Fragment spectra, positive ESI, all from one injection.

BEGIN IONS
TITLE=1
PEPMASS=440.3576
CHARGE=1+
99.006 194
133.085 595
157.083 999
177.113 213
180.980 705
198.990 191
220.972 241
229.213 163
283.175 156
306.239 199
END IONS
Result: Ion formula C22H50NO7+; adduct and structure open. Likely class: Organooxygen compounds. tR 616 s.
Peaks: 99.006: C4H3O3+; 133.085: C6H13O3+; 157.083: C8H13O3+; 229.213: C14H29O2+; 283.175: C12H27O7+

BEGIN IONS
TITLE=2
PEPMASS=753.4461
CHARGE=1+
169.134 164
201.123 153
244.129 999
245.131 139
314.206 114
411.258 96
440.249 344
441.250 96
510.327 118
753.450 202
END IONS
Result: Ion C35H61N8O10+, likely [M+H]+ of C35H60N8O10; structure open. Likely class: Polypeptides. tR 290 s.
Peaks: 169.134: C9H17N2O+; 201.123: C9H17N2O3+; 753.450: C35H61N8O10+ (precursor)

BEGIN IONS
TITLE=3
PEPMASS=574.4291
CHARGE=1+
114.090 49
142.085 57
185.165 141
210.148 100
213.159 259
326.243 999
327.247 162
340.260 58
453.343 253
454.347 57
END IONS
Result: Ion C32H56N5O4+, likely [M+H]+ of C32H55N5O4; structure open. Likely class: Carboxylic acids and derivatives. tR 463 s.
Structure candidates for C32H55N5O4 [M+H]+, most likely first: CNC(C(=O)NC(C(=O)N(C)C(C(=O)N(C)C(CC(C)C)C(=O)NCCc1ccccc1)C(C)C)C(C)C)C(C)C (in silico): 0.11; Rhabdopeptide 1, CNC(CC(C)C)C(=O)N(C)C(C(=O)NC(C(=O)N(C)C(C(=O)NCCc1ccccc1)C(C)C)C(C)C)C(C)C: 0.10; CCC(C)C(C(=O)NCCc1ccccc1)N(C)C(=O)C(C(C)C)N(C)C(=O)C(NC(=O)C(NC)C(C)C)C(C)C (in silico): 0.04; CNC(CC(C)C)C(=O)NC(C(=O)N(C)C(C(=O)N(C)C(C(=O)NCCc1ccccc1)C(C)C)C(C)C)C(C)C: 0.03; not listed: 0.72
Peaks: 114.090: C6H12NO+; 142.085: C7H12NO2+; 185.165: C10H21N2O+; 210.148: C12H20NO2+

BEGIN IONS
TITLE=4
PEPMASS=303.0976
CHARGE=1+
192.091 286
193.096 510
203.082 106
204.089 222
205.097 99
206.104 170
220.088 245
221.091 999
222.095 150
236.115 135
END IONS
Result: Ion formula C18H16NaO3+; adduct and structure open. Another ion of the same compound would help confirm this. tR 557 s.
Peaks: 221.091: C14H14NaO+ loss of C4H2O2

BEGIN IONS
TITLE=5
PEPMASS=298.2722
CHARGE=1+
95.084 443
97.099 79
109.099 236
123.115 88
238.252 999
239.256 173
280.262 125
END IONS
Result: Ion C18H36NO2+, likely [M+H]+ of C18H35NO2; structure open. tR 634 s.
Structure candidates for C18H35NO2 [M+H]+, most likely first: CC(=O)NCCCCCCCC=CCCCCCCCO (in silico): 0.12; C=CCCCCCCCCCCCC(O)C(C)NC(C)=O (in silico): 0.03; not listed: 0.85
Peaks: 95.084: C7H11+; 97.099: C7H13+; 109.099: C8H13+; 123.115: C9H15+; 238.252: C16H32N+ loss of C2H4O2; 280.262: C18H34NO+ loss of H2O

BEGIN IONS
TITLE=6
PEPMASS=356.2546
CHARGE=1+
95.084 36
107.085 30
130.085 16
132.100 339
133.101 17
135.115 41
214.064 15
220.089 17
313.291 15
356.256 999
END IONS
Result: Ion C21H35NNaO2+, likely [M+Na]+ of C21H35NO2; structure open. Likely class: Benzene and substituted derivatives. Another ion of the same compound would help confirm this. tR 638 s.
Peaks: 95.084: C7H11+; 107.085: C8H11+; 130.085: C6H12NO2+; 132.100: C6H14NO2+; 135.115: C10H15+; 356.256: C21H35NNaO2+ (precursor)

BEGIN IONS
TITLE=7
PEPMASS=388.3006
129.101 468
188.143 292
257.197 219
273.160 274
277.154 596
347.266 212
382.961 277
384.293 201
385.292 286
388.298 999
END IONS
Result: Unknown. tR 402 s.

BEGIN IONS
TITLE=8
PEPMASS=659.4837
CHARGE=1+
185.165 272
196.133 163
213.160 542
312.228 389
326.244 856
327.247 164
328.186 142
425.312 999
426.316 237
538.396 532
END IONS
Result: Ion C36H63N6O5+, likely [M+H]+ of C36H62N6O5; structure open. tR 459 s.
Structure candidates for C36H62N6O5 [M+H]+, most likely first: Rhabdopeptide N, CNC(C(=O)NC(C(=O)N(C)C(C(=O)NC(C(=O)N(C)C(C(=O)NCCc1ccccc1)C(C)C)C(C)C)C(C)C)C(C)C)C(C)C: 0.18; CC(C)C(N)C(=O)N(C)C(C(=O)NC(C(=O)N(C)C(C(=O)N(C)C(C(=O)NCCc1ccccc1)C(C)C)C(C)C)C(C)C)C(C)C (in silico): 0.12; Rhabdopeptide L, CNC(C(=O)NC(C(=O)NC(C(=O)N(C)C(C(=O)N(C)C(C(=O)NCCc1ccccc1)C(C)C)C(C)C)C(C)C)C(C)C)C(C)C: 0.07; Rhabdopeptide M, CNC(C(=O)NC(C(=O)N(C)C(C(=O)N(C)C(C(=O)NC(C(=O)NCCc1ccccc1)C(C)C)C(C)C)C(C)C)C(C)C)C(C)C: 0.03; not listed: 0.60
Peaks: 185.165: C10H21N2O+; 196.133: C11H18NO2+

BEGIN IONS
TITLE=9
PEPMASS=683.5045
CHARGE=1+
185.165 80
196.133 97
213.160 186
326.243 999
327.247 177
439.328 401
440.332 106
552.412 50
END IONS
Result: Ion C35H67N6O7+, likely [M+H]+ of C35H66N6O7; structure open. Likely class: Carboxylic acids and derivatives. tR 422 s.
Structure candidates for C35H66N6O7 [M+H]+, most likely first: CNC(C(=O)NC(C(=O)N(C)C(C(=O)N(C)C(C(=O)N(C)C(C(=O)N(C)C(C(=O)O)C(C)C)C(C)C)C(C)C)C(C)C)C(C)C)C(C)C (in silico): 0.19; not listed: 0.81
Peaks: 185.165: C10H21N2O+; 196.133: C11H18NO2+; 439.328: C23H43N4O4+

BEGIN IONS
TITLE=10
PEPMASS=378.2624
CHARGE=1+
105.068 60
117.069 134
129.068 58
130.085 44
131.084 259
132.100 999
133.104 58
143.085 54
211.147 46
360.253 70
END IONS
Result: Ion formula C22H36NO4+; adduct and structure open. Likely class: Carboxylic acids and derivatives. tR 566 s.
Peaks: 105.068: C8H9+; 117.069: C9H9+; 129.068: C10H9+; 130.085: C6H12NO2+; 131.084: C10H11+; 132.100: C6H14NO2+; 143.085: C11H11+; 360.253: C22H34NO3+ loss of H2O

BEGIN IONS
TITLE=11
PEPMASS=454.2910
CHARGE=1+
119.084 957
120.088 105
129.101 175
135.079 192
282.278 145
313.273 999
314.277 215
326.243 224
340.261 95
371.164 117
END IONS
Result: LPE 16:0, C21H44NO7P, [M+H]+; lysophosphatidylethanolamine by its class-specific fragments. Branching and the place of the chain on the backbone are not determined. tR 622 s.
Peaks: 119.084: C9H11+; 135.079: C9H11O+; 282.278: C18H36NO+; 313.273: C19H37O3+; 326.243: C15H37NO4P+; 340.261: C16H39NO4P+

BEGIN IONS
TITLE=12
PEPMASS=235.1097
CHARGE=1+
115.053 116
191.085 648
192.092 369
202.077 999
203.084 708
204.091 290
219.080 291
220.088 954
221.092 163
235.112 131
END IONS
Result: Ion formula C17H15O+; adduct and structure open. tR 559 s.
Peaks: 115.053: C9H7+; 191.085: C15H11+ loss of C2H4O; 203.084: C16H11+ loss of CH4O; 219.080: C16H11O+ loss of CH4; 235.112: C17H15O+ (precursor)

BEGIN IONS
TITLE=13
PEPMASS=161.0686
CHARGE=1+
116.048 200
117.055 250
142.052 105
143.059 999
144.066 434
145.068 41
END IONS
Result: Level 4: C9H8N2O | [M+H]+. tR 289 s.
Peaks: 116.048: C8H6N+ loss of CH3NO; 143.059: C9H7N2+ loss of H2O

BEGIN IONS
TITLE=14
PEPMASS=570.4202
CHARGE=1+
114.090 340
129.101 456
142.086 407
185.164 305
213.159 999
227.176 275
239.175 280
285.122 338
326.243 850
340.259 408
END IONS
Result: Ion C29H56N5O6+, likely [M+H]+ of C29H55N5O6; structure open. Likely class: Carboxylic acids and derivatives. tR 468 s.
Peaks: 114.090: C6H12NO+; 142.086: C7H12NO2+; 185.164: C10H21N2O+; 213.159: C11H21N2O2+; 326.243: C17H32N3O3+; 340.259: C18H34N3O3+

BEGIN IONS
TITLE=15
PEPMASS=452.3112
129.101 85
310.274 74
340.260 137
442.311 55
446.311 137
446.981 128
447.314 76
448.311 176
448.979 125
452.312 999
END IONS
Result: Not annotated. tR 491 s.

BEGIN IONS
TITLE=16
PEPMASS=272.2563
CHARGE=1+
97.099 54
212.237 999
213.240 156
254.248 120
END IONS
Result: Ion C16H34NO2+, likely [M+H]+ of C16H33NO2; structure open. tR 610 s.
Structure candidates for C16H33NO2 [M+H]+, most likely first: N-(3-hydroxytetradecan-2-yl)acetamide, CCCCCCCCCCCC(O)C(C)NC(C)=O: 0.18; CCCCCCCCCCCC(OC(C)=O)C(C)N (in silico): 0.06; CC(=O)NCCCCCCCCCCCC(C)(C)O (in silico): 0.03; not listed: 0.73
Peaks: 97.099: C7H13+; 212.237: C14H30N+ loss of C2H4O2; 254.248: C16H32NO+ loss of H2O

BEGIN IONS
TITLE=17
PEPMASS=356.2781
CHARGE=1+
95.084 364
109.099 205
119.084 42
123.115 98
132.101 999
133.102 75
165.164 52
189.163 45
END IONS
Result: Ion C20H38NO4+, likely [M+H]+ of C20H37NO4; structure open. Likely class: Carboxylic acids and derivatives. tR 602 s.
Peaks: 95.084: C7H11+; 109.099: C8H13+; 119.084: C9H11+; 123.115: C9H15+; 132.101: C6H14NO2+; 165.164: C12H21+; 189.163: C14H21+

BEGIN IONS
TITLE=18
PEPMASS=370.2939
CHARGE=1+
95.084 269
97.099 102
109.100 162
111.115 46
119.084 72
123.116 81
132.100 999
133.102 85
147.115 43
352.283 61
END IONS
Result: Ion formula probably C21H40NO4+. tR 626 s.
Peaks: 95.084: C7H11+; 97.099: C7H13+; 109.100: C8H13+; 111.115: C8H15+; 119.084: C9H11+; 123.116: C9H15+; 132.100: C6H14NO2+; 147.115: C11H15+; 352.283: C21H38NO3+ loss of H2O

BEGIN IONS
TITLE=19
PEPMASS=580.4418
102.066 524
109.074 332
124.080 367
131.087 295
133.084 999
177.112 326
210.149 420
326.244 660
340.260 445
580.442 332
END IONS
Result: No annotation. tR 549 s.

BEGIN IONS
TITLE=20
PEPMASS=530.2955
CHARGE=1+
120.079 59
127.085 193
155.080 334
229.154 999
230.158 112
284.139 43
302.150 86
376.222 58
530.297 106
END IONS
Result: Ion C27H40N5O6+, likely [M+H]+ of C27H39N5O6; structure open. tR 328 s.
Structure candidates for C27H39N5O6 [M+H]+, most likely first: CCC(C)C(NC(=O)C1CCCN1C(=O)C(Cc1ccccc1)NC(=O)C1CCCN1C(=O)CN)C(=O)O: 0.49; CC(C)CC(NC(=O)C1CCCN1C(=O)C(Cc1ccccc1)NC(=O)C1CCCN1C(=O)CN)C(=O)O: 0.21; not listed: 0.30
Peaks: 120.079: C8H10N+; 127.085: C6H11N2O+; 155.080: C7H11N2O2+; 302.150: C16H20N3O3+; 530.297: C27H40N5O6+ (precursor)

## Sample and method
Species: Xenorhabdus
Instrument: impact
Preparation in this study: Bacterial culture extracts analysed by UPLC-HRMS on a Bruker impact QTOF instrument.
Dataset: Xenorhabdus Photorhabdus GoetheUni
